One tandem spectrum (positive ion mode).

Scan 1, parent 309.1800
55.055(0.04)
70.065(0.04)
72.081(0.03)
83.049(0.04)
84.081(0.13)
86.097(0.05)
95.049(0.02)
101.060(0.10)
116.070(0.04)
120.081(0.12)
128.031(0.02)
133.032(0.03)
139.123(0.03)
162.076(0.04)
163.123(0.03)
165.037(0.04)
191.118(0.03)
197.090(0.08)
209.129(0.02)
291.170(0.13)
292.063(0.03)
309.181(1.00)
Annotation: Best ion formula, uncertain: C16H25N2O4+. Confidence 0.70. Retention time: 2.2 min.
Assigned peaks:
  55.055 C4H7+
  70.065 C4H8N+
  72.081 C4H10N+
  83.049 C5H7O+
  84.081 C5H10N+
  86.097 C5H12N+
  95.049 C6H7O+
  101.060 C5H9O2+
  116.070 C5H10NO2+
  120.081 C8H10N+
  139.123 C8H15N2+
  162.076 C6H12NO4+
  163.123 C10H15N2+
  191.118 C11H15N2O+
  209.129 C11H17N2O2+
  291.170 C16H23N2O3+
  309.181 C16H25N2O4+ precursor

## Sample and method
Organism or sample type: Rattus norvegicus
Mass spectrometer: Q Exactive
Preparation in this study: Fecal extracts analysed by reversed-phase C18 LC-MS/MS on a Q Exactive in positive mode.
Study design: Fecal metabolomics of rats on a control or prebiotic diet, housed under normal light-dark cycles (NLD) or chronic disruption of rhythms (CDR), with sleep disruption (SD) or home cage (HC) conditions. The study asks how diet and circadian disruption change the gut metabolome.
Material: feces
Treatment: control diet
Dataset: ONR Primary - Rat - fecal
Keywords: ONR, Stool, metabolomics, sleep, GNPS
